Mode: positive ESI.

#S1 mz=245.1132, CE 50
• 69.070: 6 C5H9+ loss of C5H8N2O5
• 70.065: 100 C4H8N+ loss of C6H9NO5
• 71.068: 20
• 84.044: 8 C4H6NO+ loss of C6H11NO4
• 84.081: 19 C5H10N+ loss of C5H7NO5
• 85.084: 9
• 86.096: 48 C5H12N+ loss of C5H5NO5
• 130.086: 4 C6H12NO2+ loss of C4H5NO3
• 147.113: 4 C6H15N2O2+ loss of C4H2O3
-> Ion C10H17N2O5+, likely [M+H]+ of C10H16N2O5; structure open. Likely class: Carboxylic acids and derivatives. Estimated probability 0.97. RT 760 s.
Candidates for C10H16N2O5 [M+H]+, with the chance of each: Prolylglutamic acid, O=C(O)CCC(NC(=O)C1CCCN1)C(=O)O (43%); other (57%)

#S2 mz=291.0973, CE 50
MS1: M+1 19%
• 98.097: 66
• 100.039: 29 C4H6NO2+ loss of C10H9NO3
• 130.050: 29 C5H8NO3+ loss of C9H7NO2
• 130.065: 34 C9H8N+ loss of C5H7NO5
• 132.045: 42 C8H6NO+ loss of C6H9NO4
• 132.080: 28 C9H10N+ loss of C5H5NO5
• 146.060: 35 C9H8NO+ loss of C5H7NO4
• 158.060: 100 C10H8NO+ loss of C4H7NO4
• 160.075: 97 C10H10NO+ loss of C4H5NO4
• 245.093: 41 C13H13N2O3+ loss of CH2O2
-> Ion C14H15N2O5+, likely [M+H]+ of C14H14N2O5; structure open. Estimated probability 0.85. RT 760 s.

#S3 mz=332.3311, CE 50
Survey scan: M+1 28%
• 58.065: 40 C3H8N+
• 70.065: 11 C4H8N+
• 84.081: 4 C5H10N+
• 91.054: 100 C7H7+
• 240.269: 26 C16H34N+ loss of C7H8
• 332.331: 46 C23H42N+ precursor
-> Composition C23H42N+; not identified further. Likely class: Benzene and substituted derivatives. Estimated probability 1.00. RT 760 s.

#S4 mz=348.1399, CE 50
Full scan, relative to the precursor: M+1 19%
• 55.054: 22 C4H7+
• 70.029: 13 C3H4NO+
• 70.065: 12 C4H8N+
• 72.081: 100 C4H10N+
• 74.024: 23 C2H4NO2+
• 75.006: 7
• 84.081: 12 C5H10N+
• 88.039: 15 C3H6NO2+
• 134.045: 20 C4H8NO4+
• 249.071: 18 C8H13N2O7+ loss of C5H9NO
-> Ion C13H22N3O8+, likely [M+H]+ of C13H21N3O8; structure open. Estimated probability 0.99. RT 760 s.
Candidates for C13H21N3O8 [M+H]+, with the chance of each: Val-Asp-Asp, CC(C)C(N)C(=O)NC(CC(=O)O)C(=O)NC(CC(=O)O)C(=O)O (30%); CC(C)C(N)C(=O)NC(CC(=O)NC(CC(=O)O)C(=O)O)C(=O)O (in silico) (4%); other (66%)

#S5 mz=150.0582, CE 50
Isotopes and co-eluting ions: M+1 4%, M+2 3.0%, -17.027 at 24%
• 56.049: 100 C3H6N+ loss of C2H6O2S
• 61.011: 75 C2H5S+ loss of C3H7NO2
• 74.024: 8 C2H4NO2+ loss of C3H8S
• 87.026: 9 C4H7S+ loss of CH5NO2
• 102.055: 11 C4H8NO2+ loss of CH4S
• 104.053: 40 C4H10NS+ loss of CH2O2
• 133.032: 24 C5H9O2S+ loss of NH3
-> Neutral formula C5H11NO2S ([M+H]+); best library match Methionine, SMILES CSCCC(N)C(=O)O. (Organic acids and derivatives / Carboxylic acids and derivatives). RT 760 s.

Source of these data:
Species: Escherichia coli
MS platform: Thermo Orbitrap Exploris 240
Treatment: untreated growth control
Time: 2 h
Strain: clinical isolate
Material: culture supernatant
Sample metadata: sample source: E coli bacteria medium supernatant
Data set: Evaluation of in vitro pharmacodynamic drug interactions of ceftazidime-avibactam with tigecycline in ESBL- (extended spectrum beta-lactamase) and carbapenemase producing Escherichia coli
